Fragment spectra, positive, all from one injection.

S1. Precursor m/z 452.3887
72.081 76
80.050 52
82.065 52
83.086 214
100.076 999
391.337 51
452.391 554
Tentative composition C31H50NO+. Estimated probability 0.53. Elutes at 11.3 min.
Peak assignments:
  452.391: precursor
  391.337: C29H43+ (C2H7NO lost)
  100.076: C5H10NO+
  83.086: C6H11+
  82.065: C5H8N+
  80.050: C5H6N+
  72.081: C4H10N+

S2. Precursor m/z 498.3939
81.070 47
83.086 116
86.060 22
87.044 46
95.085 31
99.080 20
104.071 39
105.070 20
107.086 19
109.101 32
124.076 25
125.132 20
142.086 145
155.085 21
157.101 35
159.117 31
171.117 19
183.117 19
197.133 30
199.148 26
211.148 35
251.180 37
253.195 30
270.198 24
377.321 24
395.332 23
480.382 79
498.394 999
Tentative composition C32H52NO3+. Estimated probability 0.70. Elutes at 11.0 min.
Peak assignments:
  498.394: precursor
  480.382: C32H50NO2+ (H2O lost)
  395.332: C28H43O+ (C4H9NO2 lost)
  377.321: C28H41+ (C4H11NO3 lost)
  270.198: C19H26O+•
  253.195: C19H25+
  251.180: C19H23+
  211.148: C16H19+
  199.148: C15H19+
  197.133: C15H17+
  183.117: C14H15+
  171.117: C13H15+
  159.117: C12H15+
  157.101: C12H13+
  155.085: C12H11+
  142.086: C7H12NO2+
  125.132: C9H17+
  124.076: C7H10NO+
  109.101: C8H13+
  107.086: C8H11+
  105.070: C8H9+
  104.071: C4H10NO2+
  99.080: C6H11O+
  95.085: C7H11+
  87.044: C4H7O2+
  86.060: C4H8NO+
  83.086: C6H11+
  81.070: C6H9+

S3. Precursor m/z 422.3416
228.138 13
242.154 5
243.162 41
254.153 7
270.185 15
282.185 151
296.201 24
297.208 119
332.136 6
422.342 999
Tentative composition C29H44NO+. Estimated probability 0.65. Elutes at 11.0 min.
Peak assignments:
  422.342: precursor
  297.208: C20H27NO+•
  296.201: C20H26NO+ (C9H18 lost)
  282.185: C19H24NO+ (C10H20 lost)
  270.185: C18H24NO+ (C11H20 lost)
  254.153: C17H20NO+ (C12H24 lost)
  243.162: C16H21NO+•
  228.138: C15H18NO+ (C14H26 lost)
Structure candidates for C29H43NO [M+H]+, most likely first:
  2-dec-9-enyl-6-methoxy-3-non-8-enylquinoline, C=CCCCCCCCCc1nc2ccc(OC)cc2cc1CCCCCCCC=C 0.17
  none of these 0.83

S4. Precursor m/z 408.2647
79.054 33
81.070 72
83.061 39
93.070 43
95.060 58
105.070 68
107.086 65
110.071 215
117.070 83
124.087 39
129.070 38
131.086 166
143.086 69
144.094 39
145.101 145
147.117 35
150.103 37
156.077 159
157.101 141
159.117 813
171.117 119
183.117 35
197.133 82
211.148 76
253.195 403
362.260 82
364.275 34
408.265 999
Formula only (level 4): C25H33N3O2, [M+H]+. Elutes at 11.0 min.
Peak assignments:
  408.265: precursor
  364.275: C24H34N3+ (CO2 lost)
  362.260: C24H32N3+ (CH2O2 lost)
  253.195: C19H25+ (C6H9N3O2 lost)
  211.148: C16H19+ (C9H15N3O2 lost)
  197.133: C15H17+
  183.117: C14H15+
  171.117: C13H15+
  159.117: C12H15+
  157.101: C12H13+
  156.077: C6H10N3O2+
  150.103: C8H12N3+
  147.117: C11H15+
  145.101: C11H13+
  143.086: C11H11+
  131.086: C10H11+
  129.070: C10H9+
  124.087: C6H10N3+
  117.070: C9H9+
  110.071: C5H8N3+
  107.086: C8H11+
  105.070: C8H9+
  95.060: C5H7N2+
  93.070: C7H9+
  83.061: C4H7N2+
  81.070: C6H9+
  79.054: C6H7+

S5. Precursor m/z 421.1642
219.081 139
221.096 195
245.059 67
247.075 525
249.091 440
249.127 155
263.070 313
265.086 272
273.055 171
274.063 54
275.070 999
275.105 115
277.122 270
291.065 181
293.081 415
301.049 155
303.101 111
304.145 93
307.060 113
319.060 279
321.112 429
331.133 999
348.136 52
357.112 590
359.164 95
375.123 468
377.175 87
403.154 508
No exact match. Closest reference: Butyrolactone I, COC(=O)C1(Cc2ccc(O)c(CC=C(C)C)c2)OC(=O)C(O)=C1c1ccc(O)cc1 ([M+H-H2O]+ 407.1489), shifted by +14.0157 (+CH2). Ion formula C25H25O6+. The link is tentative. Elutes at 10.9 min.
Peak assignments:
  403.154: C25H23O5+ (H2O lost)
  377.175: C24H25O4+ (CO2 lost)
  375.123: C23H19O5+ (C2H6O lost)
  359.164: C24H23O3+ (CH2O3 lost)
  357.112: C23H17O4+ (C2H8O2 lost)
  331.133: C22H19O3+ (C3H6O3 lost)
  321.112: C20H17O4+ (C5H8O2 lost)
  319.060: C19H11O5+ (C6H14O lost)
  303.101: C20H15O3+ (C5H10O3 lost)
  277.122: C19H17O2+ (C6H8O4 lost)
  275.070: C18H11O3+ (C7H14O3 lost)
  263.070: C17H11O3+ (C8H14O3 lost)
  249.127: C18H17O+ (C7H8O5 lost)
  249.091: C17H13O2+ (C8H12O4 lost)
  247.075: C17H11O2+ (C8H14O4 lost)
  245.059: C17H9O2+ (C8H16O4 lost)
  221.096: C16H13O+
  219.081: C16H11O+

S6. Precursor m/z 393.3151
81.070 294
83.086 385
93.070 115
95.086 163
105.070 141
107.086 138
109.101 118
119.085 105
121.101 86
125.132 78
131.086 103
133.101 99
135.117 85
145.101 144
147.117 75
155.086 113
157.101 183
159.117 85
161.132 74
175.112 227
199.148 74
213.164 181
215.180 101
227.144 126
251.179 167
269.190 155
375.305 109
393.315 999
The ion is C28H41O+. Class: Steroids and steroid derivatives. Estimated probability 0.91. Elutes at 11.0 min.
Peak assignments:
  393.315: precursor
  375.305: C28H39+ (H2O lost)
  269.190: C19H25O+ (C9H16 lost)
  251.179: C19H23+ (C9H18O lost)
  227.144: C16H19O+ (C12H22 lost)
  215.180: C16H23+ (C12H18O lost)
  213.164: C16H21+ (C12H20O lost)
  199.148: C15H19+ (C13H22O lost)
  175.112: C12H15O+
  161.132: C12H17+
  159.117: C12H15+
  157.101: C12H13+
  155.086: C12H11+
  147.117: C11H15+
  145.101: C11H13+
  135.117: C10H15+
  133.101: C10H13+
  131.086: C10H11+
  125.132: C9H17+
  121.101: C9H13+
  119.085: C9H11+
  109.101: C8H13+
  107.086: C8H11+
  105.070: C8H9+
  95.086: C7H11+
  93.070: C7H9+
  83.086: C6H11+
  81.070: C6H9+

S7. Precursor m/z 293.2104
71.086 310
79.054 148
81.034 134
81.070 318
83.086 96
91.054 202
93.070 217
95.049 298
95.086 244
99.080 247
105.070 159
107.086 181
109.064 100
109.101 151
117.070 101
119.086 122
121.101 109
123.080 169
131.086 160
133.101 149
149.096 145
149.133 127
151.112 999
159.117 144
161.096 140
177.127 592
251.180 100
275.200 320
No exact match. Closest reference: FA 18:3;O ([M+H]+ 295.2268), shifted by -2.0157 (-H2). So [M+H]+ of C18H28O3. The formula is firmer than the structure. Elutes at 10.9 min.
Peak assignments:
  275.200: C18H27O2+ (H2O lost)
  177.127: C12H17O+ (C6H12O2 lost)
  161.096: C11H13O+ (C7H16O2 lost)
  159.117: C12H15+ (C6H14O3 lost)
  151.112: C10H15O+ (C8H14O2 lost)
  149.133: C11H17+ (C7H12O3 lost)
  149.096: C10H13O+ (C8H16O2 lost)
  133.101: C10H13+ (C8H16O3 lost)
  131.086: C10H11+ (C8H18O3 lost)
  121.101: C9H13+ (C9H16O3 lost)
  119.086: C9H11+ (C9H18O3 lost)
  117.070: C9H9+ (C9H20O3 lost)
  109.101: C8H13+ (C10H16O3 lost)
  109.064: C7H9O+ (C11H20O2 lost)
  107.086: C8H11+ (C10H18O3 lost)
  105.070: C8H9+ (C10H20O3 lost)
  99.080: C6H11O+ (C12H18O2 lost)
  95.086: C7H11+ (C11H18O3 lost)
  95.049: C6H7O+ (C12H22O2 lost)
  93.070: C7H9+
  91.054: C7H7+
  83.086: C6H11+
  81.070: C6H9+
  81.034: C5H5O+
  79.054: C6H7+
  71.086: C5H11+

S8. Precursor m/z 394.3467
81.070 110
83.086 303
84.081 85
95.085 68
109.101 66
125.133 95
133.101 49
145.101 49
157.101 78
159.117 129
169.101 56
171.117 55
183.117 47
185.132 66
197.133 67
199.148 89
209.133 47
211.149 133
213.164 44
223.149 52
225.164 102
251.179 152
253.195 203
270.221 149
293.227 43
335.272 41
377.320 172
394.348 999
The ion is C28H44N+. Estimated probability 0.90. Elutes at 11.3 min.
Peak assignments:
  394.348: precursor
  377.320: C28H41+ (NH3 lost)
  335.272: C25H35+ (C3H9N lost)
  293.227: C22H29+ (C6H15N lost)
  270.221: C19H28N+ (C9H16 lost)
  253.195: C19H25+ (C9H19N lost)
  251.179: C19H23+ (C9H21N lost)
  225.164: C17H21+ (C11H23N lost)
  223.149: C17H19+ (C11H25N lost)
  213.164: C16H21+ (C12H23N lost)
  211.149: C16H19+ (C12H25N lost)
  209.133: C16H17+ (C12H27N lost)
  199.148: C15H19+ (C13H25N lost)
  197.133: C15H17+ (C13H27N lost)
  185.132: C14H17+
  183.117: C14H15+
  171.117: C13H15+
  169.101: C13H13+
  159.117: C12H15+
  157.101: C12H13+
  145.101: C11H13+
  133.101: C10H13+
  125.133: C9H17+
  109.101: C8H13+
  95.085: C7H11+
  84.081: C5H10N+
  83.086: C6H11+
  81.070: C6H9+

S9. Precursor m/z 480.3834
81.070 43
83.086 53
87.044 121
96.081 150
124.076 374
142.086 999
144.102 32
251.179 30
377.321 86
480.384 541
Level 4: C32H50NO2+. Elutes at 11.2 min.
Peak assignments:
  480.384: precursor
  377.321: C28H41+ (C4H9NO2 lost)
  142.086: C7H12NO2+
  124.076: C7H10NO+
  96.081: C6H10N+
  87.044: C4H7O2+
  83.086: C6H11+
  81.070: C6H9+

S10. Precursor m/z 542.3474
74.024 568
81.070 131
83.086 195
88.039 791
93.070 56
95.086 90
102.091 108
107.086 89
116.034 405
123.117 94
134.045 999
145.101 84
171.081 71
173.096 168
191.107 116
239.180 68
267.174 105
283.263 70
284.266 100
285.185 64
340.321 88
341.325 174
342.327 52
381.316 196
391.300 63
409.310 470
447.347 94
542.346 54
The ion is C32H48NO6+. Estimated probability 0.94. Elutes at 11.4 min.
Peak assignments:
  542.346: precursor
  409.310: C28H41O2+ (C4H7NO4 lost)
  391.300: C28H39O+ (C4H9NO5 lost)
  381.316: C27H41O+ (C5H7NO5 lost)
  340.321: C21H42NO2+
  285.185: C19H25O2+
  283.263: C18H35O2+
  267.174: C19H23O+
  239.180: C18H23+
  191.107: C12H15O2+
  173.096: C12H13O+
  171.081: C12H11O+
  145.101: C11H13+
  134.045: C4H8NO4+
  123.117: C9H15+
  116.034: C4H6NO3+
  107.086: C8H11+
  102.091: C5H12NO+
  95.086: C7H11+
  93.070: C7H9+
  88.039: C3H6NO2+
  83.086: C6H11+
  81.070: C6H9+
  74.024: C2H4NO2+

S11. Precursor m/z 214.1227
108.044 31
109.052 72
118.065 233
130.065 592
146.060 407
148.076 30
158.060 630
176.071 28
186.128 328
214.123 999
C14H16NO+; most likely C14H15NO as [M+H]+. No structure assigned. Estimated probability 0.81. Elutes at 11.2 min.
Peak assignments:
  214.123: precursor
  186.128: C13H16N+ (CO lost)
  158.060: C10H8NO+ (C4H8 lost)
  148.076: C9H10NO+ (C5H6 lost)
  146.060: C9H8NO+ (C5H8 lost)
  130.065: C9H8N+ (C5H8O lost)
  118.065: C8H8N+ (C6H8O lost)
  109.052: C6H7NO+•
  108.044: C6H6NO+ (C8H10 lost)

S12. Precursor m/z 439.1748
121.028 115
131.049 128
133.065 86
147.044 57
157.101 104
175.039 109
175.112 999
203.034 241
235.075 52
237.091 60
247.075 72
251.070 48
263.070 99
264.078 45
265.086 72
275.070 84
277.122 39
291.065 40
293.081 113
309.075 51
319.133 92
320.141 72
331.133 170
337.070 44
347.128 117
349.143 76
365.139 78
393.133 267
C25H27O7+; most likely C25H26O7 as [M+H]+. No structure assigned. Estimated probability 0.96. Elutes at 10.9 min.
Peak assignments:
  393.133: C23H21O6+ (C2H6O lost)
  365.139: C22H21O5+ (C3H6O2 lost)
  349.143: C22H21O4+ (C3H6O3 lost)
  347.128: C22H19O4+ (C3H8O3 lost)
  337.070: C19H13O6+ (C6H14O lost)
  331.133: C22H19O3+ (C3H8O4 lost)
  319.133: C21H19O3+ (C4H8O4 lost)
  309.075: C18H13O5+ (C7H14O2 lost)
  293.081: C18H13O4+ (C7H14O3 lost)
  291.065: C18H11O4+ (C7H16O3 lost)
  275.070: C18H11O3+ (C7H16O4 lost)
  265.086: C17H13O3+ (C8H14O4 lost)
  263.070: C17H11O3+ (C8H16O4 lost)
  251.070: C16H11O3+ (C9H16O4 lost)
  247.075: C17H11O2+ (C8H16O5 lost)
  237.091: C16H13O2+
  235.075: C16H11O2+
  203.034: C11H7O4+
  175.112: C12H15O+
  175.039: C10H7O3+
  157.101: C12H13+
  147.044: C9H7O2+
  133.065: C9H9O+
  131.049: C9H7O+
  121.028: C7H5O2+

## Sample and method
Source: Ampelomyces
Acquired on: Q Exactive
Study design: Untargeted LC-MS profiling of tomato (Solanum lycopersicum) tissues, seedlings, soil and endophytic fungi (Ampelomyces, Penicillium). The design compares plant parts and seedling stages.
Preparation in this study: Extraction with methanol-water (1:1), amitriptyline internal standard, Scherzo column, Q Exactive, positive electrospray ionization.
Material: fungal Mycelia
Time: 1 month
Method: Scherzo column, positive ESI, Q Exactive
Extract: methanol-water (1:1)
Data set: Tomato Endophyte Positive Mode
